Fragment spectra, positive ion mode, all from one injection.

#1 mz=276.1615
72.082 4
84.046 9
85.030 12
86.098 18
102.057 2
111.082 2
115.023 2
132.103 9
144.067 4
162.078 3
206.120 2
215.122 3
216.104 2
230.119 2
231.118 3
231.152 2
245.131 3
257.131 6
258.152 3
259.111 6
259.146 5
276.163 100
C16H22NO3+; most likely C16H21NO3 as [M+H]+. No structure assigned. Confidence 0.79. RT 204 s.
Annotated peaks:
- 276.163 precursor
- 258.152 C16H20NO2+ (loss of H2O)
- 230.119 C14H16NO2+ (loss of C2H6O)
- 216.104 C13H14NO2+ (loss of C3H8O)
- 206.120 C12H16NO2+ (loss of C4H6O)
- 144.067 C6H10NO3+
- 132.103 C6H14NO2+
- 111.082 C7H11O+
- 102.057 C4H8NO2+
- 86.098 C5H12N+
- 85.030 C4H5O2+
- 84.046 C4H6NO+
- 72.082 C4H10N+

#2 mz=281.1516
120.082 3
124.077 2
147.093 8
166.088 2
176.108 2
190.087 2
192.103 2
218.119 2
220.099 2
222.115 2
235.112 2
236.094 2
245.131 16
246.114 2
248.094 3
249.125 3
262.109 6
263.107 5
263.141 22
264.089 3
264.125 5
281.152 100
Composition C14H21N2O4+; not identified further. Confidence 0.91. RT 191 s.
Annotated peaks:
- 281.152 precursor
- 264.125 C14H18NO4+ (loss of NH3)
- 263.141 C14H19N2O3+ (loss of H2O)
- 249.125 C13H17N2O3+ (loss of CH4O)
- 246.114 C14H16NO3+ (loss of H2O + NH3)
- 245.131 C14H17N2O2+ (loss of 2 H2O)
- 236.094 C12H14NO4+ (loss of C2H7N)
- 222.115 C12H16NO3+ (loss of C2H5NO)
- 220.099 C12H14NO3+ (loss of C2H7NO)
- 218.119 C13H16NO2+ (loss of CH5NO2)
- 176.108 C11H14NO+
- 166.088 C9H12NO2+
- 147.093 C9H11N2+
- 124.077 C7H10NO+
- 120.082 C8H10N+

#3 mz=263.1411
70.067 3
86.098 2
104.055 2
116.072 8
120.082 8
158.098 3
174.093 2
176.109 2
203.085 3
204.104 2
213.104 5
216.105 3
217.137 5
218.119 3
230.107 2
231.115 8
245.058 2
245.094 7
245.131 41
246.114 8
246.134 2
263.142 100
Composition C14H19N2O3+; not identified further. Confidence 0.99. RT 210 s.
Annotated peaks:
- 263.142 precursor
- 245.131 C14H17N2O2+ (loss of H2O)
- 231.115 C13H15N2O2+ (loss of CH4O)
- 218.119 C13H16NO2+ (loss of CH3NO)
- 217.137 C13H17N2O+ (loss of CH2O2)
- 216.105 C13H14NO2+ (loss of CH5NO)
- 213.104 C13H13N2O+ (loss of CH6O2)
- 204.104 C12H14NO2+ (loss of C2H5NO)
- 176.109 C11H14NO+ (loss of C3H5NO2)
- 174.093 C11H12NO+ (loss of C3H7NO2)
- 158.098 C11H12N+
- 120.082 C8H10N+
- 116.072 C5H10NO2+
- 86.098 C5H12N+
- 70.067 C4H8N+

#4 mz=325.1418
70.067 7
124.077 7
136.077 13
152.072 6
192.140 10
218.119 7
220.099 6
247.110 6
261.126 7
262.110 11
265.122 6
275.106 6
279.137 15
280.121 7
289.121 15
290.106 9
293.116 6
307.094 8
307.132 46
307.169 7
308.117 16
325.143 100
Composition C15H21N2O6+; not identified further. Confidence 0.99. RT 187 s.
Annotated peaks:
- 325.143 precursor
- 308.117 C15H18NO6+ (loss of NH3)
- 307.132 C15H19N2O5+ (loss of H2O)
- 293.116 C14H17N2O5+ (loss of CH4O)
- 290.106 C15H16NO5+ (loss of H2O + NH3)
- 289.121 C15H17N2O4+ (loss of 2 H2O)
- 280.121 C14H18NO5+ (loss of CH3NO)
- 279.137 C14H19N2O4+ (loss of CH2O2)
- 275.106 C14H15N2O4+ (loss of CH6O2)
- 265.122 C13H17N2O4+ (loss of C2H4O2)
- 262.110 C14H16NO4+ (loss of CH5NO2)
- 261.126 C14H17N2O3+ (loss of CH2O2 + H2O)
- 247.110 C13H15N2O3+ (loss of C2H6O3)
- 220.099 C12H14NO3+
- 218.119 C13H16NO2+
- 192.140 C12H18NO+
- 152.072 C8H10NO2+
- 136.077 C8H10NO+
- 124.077 C7H10NO+
- 70.067 C4H8N+

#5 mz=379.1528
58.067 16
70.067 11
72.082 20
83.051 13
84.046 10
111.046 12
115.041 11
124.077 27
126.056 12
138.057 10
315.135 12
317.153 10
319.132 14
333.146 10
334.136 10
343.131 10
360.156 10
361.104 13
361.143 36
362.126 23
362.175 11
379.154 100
Composition C18H23N2O7+; not identified further. Confidence 0.91. RT 203 s.
Annotated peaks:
- 379.154 precursor
- 362.126 C18H20NO7+ (loss of NH3)
- 361.143 C18H21N2O6+ (loss of H2O)
- 343.131 C18H19N2O5+ (loss of 2 H2O)
- 319.132 C16H19N2O5+ (loss of C2H4O2)
- 317.153 C17H21N2O4+ (loss of CH2O3)
- 315.135 C14H21NO7+•
- 138.057 C7H8NO2+
- 126.056 C6H8NO2+
- 124.077 C7H10NO+
- 115.041 C5H7O3+
- 111.046 C6H7O2+
- 84.046 C4H6NO+
- 83.051 C5H7O+
- 72.082 C4H10N+
- 70.067 C4H8N+
- 58.067 C3H8N+

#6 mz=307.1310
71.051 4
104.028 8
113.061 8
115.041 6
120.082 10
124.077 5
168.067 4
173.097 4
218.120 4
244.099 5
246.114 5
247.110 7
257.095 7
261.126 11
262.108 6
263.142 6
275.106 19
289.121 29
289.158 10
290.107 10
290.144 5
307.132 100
Composition C15H19N2O5+; not identified further. Confidence 0.99. RT 211 s.
Annotated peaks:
- 307.132 precursor
- 290.107 C15H16NO5+ (loss of NH3)
- 289.121 C15H17N2O4+ (loss of H2O)
- 275.106 C14H15N2O4+ (loss of CH4O)
- 263.142 C14H19N2O3+ (loss of CO2)
- 261.126 C14H17N2O3+ (loss of CH2O2)
- 257.095 C14H13N2O3+ (loss of CH6O2)
- 247.110 C13H15N2O3+ (loss of C2H4O2)
- 244.099 C14H14NO3+ (loss of CH5NO2)
- 218.120 C13H16NO2+ (loss of C2H3NO3)
- 173.097 C12H13O+
- 168.067 C8H10NO3+
- 124.077 C7H10NO+
- 120.082 C8H10N+
- 115.041 C5H7O3+
- 113.061 C6H9O2+
- 104.028 C7H4O+•
- 71.051 C4H7O+

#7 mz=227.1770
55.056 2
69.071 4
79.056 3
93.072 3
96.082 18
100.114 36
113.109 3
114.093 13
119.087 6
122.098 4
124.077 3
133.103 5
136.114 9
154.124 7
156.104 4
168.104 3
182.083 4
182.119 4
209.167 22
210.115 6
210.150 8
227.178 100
Composition C12H23N2O2+; not identified further. Confidence 0.99. RT 209 s.
Annotated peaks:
- 227.178 precursor
- 210.150 C12H20NO2+ (loss of NH3)
- 209.167 C12H21N2O+ (loss of H2O)
- 182.119 C10H16NO2+ (loss of C2H7N)
- 168.104 C9H14NO2+ (loss of C3H9N)
- 156.104 C8H14NO2+ (loss of C4H9N)
- 154.124 C9H16NO+ (loss of C3H7NO)
- 136.114 C9H14N+ (loss of C3H9NO2)
- 124.077 C7H10NO+
- 122.098 C8H12N+
- 119.087 C9H11+
- 114.093 C6H12NO+
- 113.109 C6H13N2+
- 100.114 C6H14N+
- 96.082 C6H10N+
- 93.072 C7H9+
- 79.056 C6H7+
- 69.071 C5H9+
- 55.056 C4H7+

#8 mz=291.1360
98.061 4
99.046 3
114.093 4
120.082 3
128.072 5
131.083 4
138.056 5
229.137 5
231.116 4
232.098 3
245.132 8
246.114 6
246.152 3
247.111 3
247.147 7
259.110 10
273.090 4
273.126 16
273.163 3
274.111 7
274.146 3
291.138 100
Composition C15H19N2O4+; not identified further. Confidence 0.98. RT 196 s.
Annotated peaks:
- 291.138 precursor
- 274.111 C15H16NO4+ (loss of NH3)
- 273.126 C15H17N2O3+ (loss of H2O)
- 259.110 C14H15N2O3+ (loss of CH4O)
- 247.147 C14H19N2O2+ (loss of CO2)
- 247.111 C13H15N2O3+ (loss of C2H4O)
- 246.114 C14H16NO3+ (loss of CH3NO)
- 245.132 C14H17N2O2+ (loss of CH2O2)
- 231.116 C13H15N2O2+ (loss of C2H4O2)
- 229.137 C14H17N2O+ (loss of CH2O3)
- 138.056 C7H8NO2+
- 131.083 C5H11N2O2+
- 128.072 C6H10NO2+
- 120.082 C8H10N+
- 114.093 C6H12NO+
- 99.046 C5H7O2+
- 98.061 C5H8NO+

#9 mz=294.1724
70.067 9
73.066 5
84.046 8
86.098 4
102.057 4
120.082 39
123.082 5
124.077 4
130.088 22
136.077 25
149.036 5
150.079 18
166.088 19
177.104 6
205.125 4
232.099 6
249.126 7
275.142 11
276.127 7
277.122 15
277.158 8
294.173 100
Composition C16H24NO4+; not identified further. Class: Carboxylic acids and derivatives. Confidence 0.90. RT 208 s.
Annotated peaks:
- 294.173 precursor
- 232.099 C13H14NO3+ (loss of C3H10O)
- 205.125 C13H17O2+ (loss of C3H7NO2)
- 166.088 C9H12NO2+
- 136.077 C8H10NO+
- 130.088 C6H12NO2+
- 124.077 C7H10NO+
- 120.082 C8H10N+
- 102.057 C4H8NO2+
- 86.098 C5H12N+
- 84.046 C4H6NO+
- 73.066 C4H9O+
- 70.067 C4H8N+

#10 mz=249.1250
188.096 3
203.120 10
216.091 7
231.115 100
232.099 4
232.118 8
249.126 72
Composition C13H17N2O3+; not identified further. Confidence 1.00. RT 200 s.
Annotated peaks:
- 249.126 precursor
- 231.115 C13H15N2O2+ (loss of H2O)
- 203.120 C12H15N2O+ (loss of CH2O2)

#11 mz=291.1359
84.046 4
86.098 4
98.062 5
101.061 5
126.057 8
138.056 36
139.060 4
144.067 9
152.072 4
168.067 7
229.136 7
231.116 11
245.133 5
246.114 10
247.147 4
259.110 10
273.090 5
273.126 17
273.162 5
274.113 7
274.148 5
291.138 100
Composition C15H19N2O4+; not identified further. Confidence 0.99. RT 208 s.
Annotated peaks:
- 291.138 precursor
- 273.126 C15H17N2O3+ (loss of H2O)
- 259.110 C14H15N2O3+ (loss of CH4O)
- 247.147 C14H19N2O2+ (loss of CO2)
- 231.116 C13H15N2O2+ (loss of C2H4O2)
- 229.136 C14H17N2O+ (loss of CH2O3)
- 168.067 C8H10NO3+
- 152.072 C8H10NO2+
- 144.067 C6H10NO3+
- 138.056 C7H8NO2+
- 126.057 C6H8NO2+
- 101.061 C5H9O2+
- 98.062 C5H8NO+
- 86.098 C5H12N+
- 84.046 C4H6NO+

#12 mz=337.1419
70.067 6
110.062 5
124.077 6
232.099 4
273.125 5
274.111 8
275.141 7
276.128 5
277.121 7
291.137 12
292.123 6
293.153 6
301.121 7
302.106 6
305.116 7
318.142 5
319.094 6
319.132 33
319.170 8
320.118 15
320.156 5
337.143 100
Composition C16H21N2O6+; not identified further. Confidence 0.99. RT 192 s.
Annotated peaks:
- 337.143 precursor
- 319.132 C16H19N2O5+ (loss of H2O)
- 305.116 C15H17N2O5+ (loss of CH4O)
- 302.106 C16H16NO5+ (loss of H2O + NH3)
- 301.121 C16H17N2O4+ (loss of 2 H2O)
- 293.153 C15H21N2O4+ (loss of CO2)
- 291.137 C15H19N2O4+ (loss of CH2O2)
- 277.121 C14H17N2O4+ (loss of C2H4O2)
- 275.141 C15H19N2O3+ (loss of CH2O3)
- 274.111 C15H16NO4+ (loss of CH5NO2)
- 273.125 C12H19NO6+•
- 232.099 C13H14NO3+
- 124.077 C7H10NO+
- 110.062 C6H8NO+
- 70.067 C4H8N+

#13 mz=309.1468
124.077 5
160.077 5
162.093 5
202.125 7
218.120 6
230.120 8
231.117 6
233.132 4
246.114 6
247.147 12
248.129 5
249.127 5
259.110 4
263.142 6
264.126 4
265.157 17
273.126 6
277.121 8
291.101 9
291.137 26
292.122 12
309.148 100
Composition C15H21N2O5+; not identified further. Confidence 1.00. RT 205 s.
Annotated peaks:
- 309.148 precursor
- 292.122 C15H18NO5+ (loss of NH3)
- 291.137 C15H19N2O4+ (loss of H2O)
- 277.121 C14H17N2O4+ (loss of CH4O)
- 273.126 C15H17N2O3+ (loss of 2 H2O)
- 265.157 C14H21N2O3+ (loss of CO2)
- 264.126 C14H18NO4+ (loss of CH3NO)
- 263.142 C14H19N2O3+ (loss of CH2O2)
- 259.110 C14H15N2O3+ (loss of CH6O2)
- 249.127 C13H17N2O3+ (loss of C2H4O2)
- 247.147 C14H19N2O2+ (loss of CH2O3)
- 246.114 C14H16NO3+ (loss of CH5NO2)
- 233.132 C13H17N2O2+ (loss of C2H4O3)
- 230.120 C14H16NO2+ (loss of CH5NO3)
- 218.120 C13H16NO2+ (loss of C2H5NO3)
- 202.125 C13H16NO+
- 162.093 C10H12NO+
- 160.077 C10H10NO+
- 124.077 C7H10NO+

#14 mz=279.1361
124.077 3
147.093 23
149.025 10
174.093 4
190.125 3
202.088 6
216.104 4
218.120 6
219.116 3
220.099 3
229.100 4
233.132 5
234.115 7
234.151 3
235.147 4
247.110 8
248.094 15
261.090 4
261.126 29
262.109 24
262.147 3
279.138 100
Composition C14H19N2O4+; not identified further. Confidence 0.95. RT 205 s.
Annotated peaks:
- 279.138 precursor
- 262.109 C14H16NO4+ (loss of NH3)
- 261.126 C14H17N2O3+ (loss of H2O)
- 248.094 C13H14NO4+ (loss of CH5N)
- 247.110 C13H15N2O3+ (loss of CH4O)
- 235.147 C13H19N2O2+ (loss of CO2)
- 234.115 C13H16NO3+ (loss of CH3NO)
- 229.100 C13H13N2O2+ (loss of CH6O2)
- 220.099 C12H14NO3+ (loss of C2H5NO)
- 219.116 C12H15N2O2+ (loss of C2H4O2)
- 218.120 C13H16NO2+ (loss of CH3NO2)
- 216.104 C13H14NO2+ (loss of CH5NO2)
- 202.088 C12H12NO2+ (loss of C2H7NO2)
- 190.125 C12H16NO+ (loss of C2H3NO3)
- 174.093 C11H12NO+
- 149.025 C8H5O3+
- 147.093 C9H11N2+
- 124.077 C7H10NO+

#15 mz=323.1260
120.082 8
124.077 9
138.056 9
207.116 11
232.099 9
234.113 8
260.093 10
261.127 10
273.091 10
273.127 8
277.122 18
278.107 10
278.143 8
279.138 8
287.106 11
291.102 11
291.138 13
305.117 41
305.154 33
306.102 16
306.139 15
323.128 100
Composition C15H19N2O6+; not identified further. Confidence 0.99. RT 209 s.
Annotated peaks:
- 323.128 precursor
- 306.102 C15H16NO6+ (loss of NH3)
- 305.117 C15H17N2O5+ (loss of H2O)
- 291.102 C14H15N2O5+ (loss of CH4O)
- 287.106 C15H15N2O4+ (loss of 2 H2O)
- 279.138 C14H19N2O4+ (loss of CO2)
- 278.107 C14H16NO5+ (loss of CH3NO)
- 277.122 C14H17N2O4+ (loss of CH2O2)
- 273.091 C14H13N2O4+ (loss of CH6O2)
- 261.127 C14H17N2O3+ (loss of CH2O3)
- 232.099 C13H14NO3+ (loss of C2H5NO3)
- 207.116 C11H15N2O2+
- 138.056 C7H8NO2+
- 124.077 C7H10NO+
- 120.082 C8H10N+

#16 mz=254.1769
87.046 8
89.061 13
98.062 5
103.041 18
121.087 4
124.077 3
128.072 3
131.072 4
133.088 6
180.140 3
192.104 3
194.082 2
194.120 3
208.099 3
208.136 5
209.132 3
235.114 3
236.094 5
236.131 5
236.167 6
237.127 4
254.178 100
C14H24NO3+; most likely C14H23NO3 as [M+H]+. No structure assigned. Confidence 0.74. RT 188 s.
Annotated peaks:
- 254.178 precursor
- 236.167 C14H22NO2+ (loss of H2O)
- 208.136 C12H18NO2+ (loss of C2H6O)
- 194.120 C11H16NO2+ (loss of C3H8O)
- 192.104 C11H14NO2+ (loss of C3H10O)
- 180.140 C11H18NO+ (loss of C3H6O2)
- 131.072 C6H11O3+
- 128.072 C6H10NO2+
- 124.077 C7H10NO+
- 103.041 C4H7O3+
- 98.062 C5H8NO+
- 87.046 C4H7O2+

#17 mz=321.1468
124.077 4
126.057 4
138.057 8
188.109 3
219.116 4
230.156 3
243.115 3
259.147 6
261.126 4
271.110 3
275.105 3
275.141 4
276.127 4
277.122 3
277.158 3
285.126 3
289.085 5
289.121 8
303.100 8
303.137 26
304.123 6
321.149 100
Composition C16H21N2O5+; not identified further. Confidence 0.94. RT 212 s.
Annotated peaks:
- 321.149 precursor
- 304.123 C16H18NO5+ (loss of NH3)
- 303.137 C16H19N2O4+ (loss of H2O)
- 289.121 C15H17N2O4+ (loss of CH4O)
- 285.126 C16H17N2O3+ (loss of 2 H2O)
- 277.158 C15H21N2O3+ (loss of CO2)
- 277.122 C14H17N2O4+ (loss of C2H4O)
- 276.127 C15H18NO4+ (loss of CH3NO)
- 275.141 C15H19N2O3+ (loss of CH2O2)
- 275.105 C14H15N2O4+ (loss of C2H6O)
- 271.110 C15H15N2O3+ (loss of CH6O2)
- 261.126 C14H17N2O3+ (loss of C2H4O2)
- 259.147 C15H19N2O2+ (loss of CH2O3)
- 243.115 C14H15N2O2+ (loss of C2H6O3)
- 230.156 C15H20NO+ (loss of CHNO4)
- 219.116 C12H15N2O2+
- 188.109 C12H14NO+
- 138.057 C7H8NO2+
- 126.057 C6H8NO2+
- 124.077 C7H10NO+

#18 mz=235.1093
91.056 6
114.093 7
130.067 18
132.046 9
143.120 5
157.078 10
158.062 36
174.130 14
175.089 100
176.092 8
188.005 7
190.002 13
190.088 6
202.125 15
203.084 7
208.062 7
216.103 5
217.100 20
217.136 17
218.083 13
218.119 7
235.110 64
Composition C12H15N2O3+; not identified further. Confidence 1.00. RT 206 s.
Annotated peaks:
- 235.110 precursor
- 218.083 C12H12NO3+ (loss of NH3)
- 217.100 C12H13N2O2+ (loss of H2O)
- 203.084 C11H11N2O2+ (loss of CH4O)
- 190.088 C11H12NO2+ (loss of CH3NO)
- 175.089 C10H11N2O+ (loss of C2H4O2)
- 158.062 C10H8NO+ (loss of C2H7NO2)
- 157.078 C10H9N2+ (loss of C2H6O3)
- 132.046 C8H6NO+
- 130.067 C9H8N+
- 114.093 C6H12NO+
- 91.056 C7H7+

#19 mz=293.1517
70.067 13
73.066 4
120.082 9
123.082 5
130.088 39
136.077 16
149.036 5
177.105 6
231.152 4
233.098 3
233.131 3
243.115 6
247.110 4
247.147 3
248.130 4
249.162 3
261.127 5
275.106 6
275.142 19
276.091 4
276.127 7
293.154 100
Composition C15H21N2O4+; not identified further. Confidence 1.00. RT 209 s.
Annotated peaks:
- 293.154 precursor
- 276.127 C15H18NO4+ (loss of NH3)
- 275.142 C15H19N2O3+ (loss of H2O)
- 261.127 C14H17N2O3+ (loss of CH4O)
- 249.162 C14H21N2O2+ (loss of CO2)
- 248.130 C14H18NO3+ (loss of CH3NO)
- 247.147 C14H19N2O2+ (loss of CH2O2)
- 247.110 C13H15N2O3+ (loss of C2H6O)
- 243.115 C14H15N2O2+ (loss of CH6O2)
- 233.131 C13H17N2O2+ (loss of C2H4O2)
- 231.152 C14H19N2O+ (loss of CH2O3)
- 177.105 C10H13N2O+
- 149.036 C7H5N2O2+
- 136.077 C8H10NO+
- 130.088 C6H12NO2+
- 120.082 C8H10N+
- 73.066 C4H9O+
- 70.067 C4H8N+

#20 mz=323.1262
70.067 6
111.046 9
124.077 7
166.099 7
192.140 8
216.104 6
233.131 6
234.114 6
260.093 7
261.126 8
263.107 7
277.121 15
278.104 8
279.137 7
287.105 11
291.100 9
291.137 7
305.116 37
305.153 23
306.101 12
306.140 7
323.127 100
Composition C15H19N2O6+; not identified further. Confidence 0.99. RT 187 s.
Annotated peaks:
- 323.127 precursor
- 306.101 C15H16NO6+ (loss of NH3)
- 305.116 C15H17N2O5+ (loss of H2O)
- 291.100 C14H15N2O5+ (loss of CH4O)
- 287.105 C15H15N2O4+ (loss of 2 H2O)
- 279.137 C14H19N2O4+ (loss of CO2)
- 278.104 C14H16NO5+ (loss of CH3NO)
- 277.121 C14H17N2O4+ (loss of CH2O2)
- 261.126 C14H17N2O3+ (loss of CH2O3)
- 234.114 C13H16NO3+ (loss of C2H3NO3)
- 233.131 C13H17N2O2+ (loss of C2H2O4)
- 216.104 C13H14NO2+
- 192.140 C12H18NO+
- 124.077 C7H10NO+
- 111.046 C6H7O2+
- 70.067 C4H8N+

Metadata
Listed for the study as a whole: Synechococcus, environmental samples
Instrument: Q Exactive
Sample: method: Pos mode, MS2; material: marine DOM
Dataset: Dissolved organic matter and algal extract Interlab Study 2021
Keywords: Marine water, Phytoplankton
MassIVE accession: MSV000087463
